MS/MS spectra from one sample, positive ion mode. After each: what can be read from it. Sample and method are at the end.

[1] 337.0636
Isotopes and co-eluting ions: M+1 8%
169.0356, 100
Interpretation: The ion is C10H9N8O6+. Confidence 0.96. RT 1.2 min. Collision energy 32.
Peak formulas, by exact mass: 169.0356 C5H5N4O3+

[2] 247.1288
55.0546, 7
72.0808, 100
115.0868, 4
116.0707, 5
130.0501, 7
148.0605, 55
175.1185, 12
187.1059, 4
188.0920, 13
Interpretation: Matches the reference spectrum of Val-Glu. Formula C10H18N2O5, ion [M+H]+, structure CC(C)C(N)C(=O)NC(CCC(=O)O)C(=O)O. A positional isomer or stereoisomer could give the same spectrum. (Carboxylic acids and derivatives). RT 1.1 min. Collision energy 32.
Peak formulas, by exact mass: 55.0546 C4H7+; 72.0808 C4H10N+ valine immonium; 130.0501 C5H8NO3+; 148.0605 C5H10NO4+

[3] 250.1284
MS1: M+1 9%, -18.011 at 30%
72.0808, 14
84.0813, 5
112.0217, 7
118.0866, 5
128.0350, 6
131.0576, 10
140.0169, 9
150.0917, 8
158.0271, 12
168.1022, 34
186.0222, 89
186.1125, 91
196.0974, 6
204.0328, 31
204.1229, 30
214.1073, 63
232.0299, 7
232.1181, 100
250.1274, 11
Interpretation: C10H20NO6+; most likely C10H19NO6 as [M+H]+. No structure assigned. Likely class: Carboxylic acids and derivatives. Confidence 0.94. RT 1.1 min. Collision energy 32.
Ranked candidates for C10H19NO6 [M+H]+: CC(C)C(NCC1(O)OCC(O)C1O)C(=O)O (in silico) (14%); CC(C)C(NCC(=O)C(O)C(O)CO)C(=O)O (13%); O=C(O)CCCCNCC1(O)OCC(O)C1O (4%); something else (69%)
Peak formulas, by exact mass: 72.0808 C4H10N+; 84.0813 C5H10N+; 118.0866 C5H12NO2+; 128.0350 C5H6NO3+; 150.0917 C9H12NO+; 168.1022 C9H14NO2+; 186.1125 C9H16NO3+; 196.0974 C10H14NO3+; 204.1229 C9H18NO4+; 214.1073 C10H16NO4+; 232.1181 C10H18NO5+; 250.1274 precursor

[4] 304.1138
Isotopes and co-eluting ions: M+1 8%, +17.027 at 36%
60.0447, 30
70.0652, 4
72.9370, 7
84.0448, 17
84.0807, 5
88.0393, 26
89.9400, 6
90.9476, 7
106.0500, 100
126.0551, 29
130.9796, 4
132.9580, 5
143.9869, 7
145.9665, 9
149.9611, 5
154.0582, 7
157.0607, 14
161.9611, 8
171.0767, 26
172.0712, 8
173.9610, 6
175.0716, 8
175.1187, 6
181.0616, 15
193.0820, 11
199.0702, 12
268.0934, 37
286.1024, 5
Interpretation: C11H18N3O7+; most likely C11H17N3O7 as [M+H]+. No structure assigned. Confidence 0.89. RT 1.2 min. Collision energy 32.
Ranked candidates: O=C1CCC(C(=O)NC(CO)C(=O)NC(CO)C(=O)O)N1 as [M+H]+ (in silico) (9%); Glu-Ser-Ser, NC(CCC(=O)O)C(=O)NC(CO)C(=O)NC(CO)C(=O)O as [M+H-H2O]+ (5%); something else (86%)
Peak formulas, by exact mass: 60.0447 C2H6NO+; 70.0652 C4H8N+; 84.0448 C4H6NO+; 84.0807 C5H10N+; 88.0393 C3H6NO2+; 106.0500 C3H8NO3+; 126.0551 C6H8NO2+; 157.0607 C6H9N2O3+; 171.0767 C7H11N2O3+; 172.0712 C6H10N3O3+; 175.0716 C6H11N2O4+; 181.0616 C8H9N2O3+; 193.0820 C6H13N2O5+; 268.0934 C11H14N3O5+

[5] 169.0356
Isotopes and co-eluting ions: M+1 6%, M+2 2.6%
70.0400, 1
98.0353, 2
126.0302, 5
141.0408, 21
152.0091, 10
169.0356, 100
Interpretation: Uric acid, C5H4N4O3, [M+H]+, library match (level 2). SMILES O=c1[nH]c(=O)c2[nH]c(=O)[nH]c2[nH]1. Belongs to Organoheterocyclic compounds / Imidazopyrimidines. RT 1.2 min. Collision energy 32.
Peak formulas, by exact mass: 98.0353 C3H4N3O+; 126.0302 C4H4N3O2+; 141.0408 C4H5N4O2+; 169.0356 precursor

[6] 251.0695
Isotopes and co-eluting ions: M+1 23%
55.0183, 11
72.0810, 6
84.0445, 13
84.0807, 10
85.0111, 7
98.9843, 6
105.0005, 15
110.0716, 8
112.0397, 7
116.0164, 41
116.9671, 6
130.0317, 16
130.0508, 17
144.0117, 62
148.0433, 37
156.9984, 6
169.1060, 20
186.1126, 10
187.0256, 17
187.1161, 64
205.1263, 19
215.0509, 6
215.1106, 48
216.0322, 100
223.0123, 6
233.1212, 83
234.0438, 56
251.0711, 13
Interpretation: C8H15N2O5S+; most likely C8H14N2O5S as [M+H]+. No structure assigned. Likely class: Carboxylic acids and derivatives. Confidence 0.90. RT 1.2 min. Collision energy 32.
Peak formulas, by exact mass: 55.0183 C3H3O+; 72.0810 C4H10N+; 84.0445 C4H6NO+; 84.0807 C5H10N+; 85.0111 C4H5S+; 105.0005 C3H5O2S+; 112.0397 C5H6NO2+; 116.0164 C4H6NOS+; 130.0317 C5H8NOS+; 130.0508 C5H8NO3+; 144.0117 C5H6NO2S+; 148.0433 C5H10NO2S+; 216.0322 C8H10NO4S+; 234.0438 C8H12NO5S+; 251.0711 precursor

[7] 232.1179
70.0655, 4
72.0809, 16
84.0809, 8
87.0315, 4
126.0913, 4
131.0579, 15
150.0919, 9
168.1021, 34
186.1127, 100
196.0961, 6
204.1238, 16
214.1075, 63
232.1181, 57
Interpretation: The ion is C10H18NO5+. Likely class: Carboxylic acids and derivatives. Confidence 0.99. May be an in-source fragment of scan 3. RT 1.2 min. Collision energy 32.
Peak formulas, by exact mass: 70.0655 C4H8N+; 72.0809 C4H10N+; 84.0809 C5H10N+; 126.0913 C7H12NO+; 150.0919 C9H12NO+; 168.1021 C9H14NO2+; 186.1127 C9H16NO3+; 196.0961 C10H14NO3+; 204.1238 C9H18NO4+; 214.1075 C10H16NO4+; 232.1181 precursor

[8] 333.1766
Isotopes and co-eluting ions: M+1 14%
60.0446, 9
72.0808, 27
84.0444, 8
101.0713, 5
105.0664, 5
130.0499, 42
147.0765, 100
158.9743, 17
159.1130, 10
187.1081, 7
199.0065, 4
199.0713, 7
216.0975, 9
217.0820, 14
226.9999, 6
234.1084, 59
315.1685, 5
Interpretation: C13H25N4O6+; most likely C13H24N4O6 as [M+H]+. No structure assigned. Likely class: Polypeptides. Confidence 1.00. RT 1.2 min. Collision energy 32.
Ranked candidates for C13H24N4O6 [M+H]+: Val-Ser-Gln, CC(C)C(N)C(=O)NC(CO)C(=O)NC(CCC(N)=O)C(=O)O (43%); something else (57%)
Peak formulas, by exact mass: 60.0446 C2H6NO+; 72.0808 C4H10N+; 84.0444 C4H6NO+; 101.0713 C4H9N2O+; 105.0664 C3H9N2O2+; 130.0499 C5H8NO3+; 147.0765 C5H11N2O3+; 159.1130 C7H15N2O2+; 187.1081 C8H15N2O3+; 199.0713 C8H11N2O4+; 216.0975 C8H14N3O4+; 217.0820 C8H13N2O5+; 234.1084 C8H16N3O5+

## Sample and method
Instrument: Thermo Q Exactive HF-X Orbitrap
This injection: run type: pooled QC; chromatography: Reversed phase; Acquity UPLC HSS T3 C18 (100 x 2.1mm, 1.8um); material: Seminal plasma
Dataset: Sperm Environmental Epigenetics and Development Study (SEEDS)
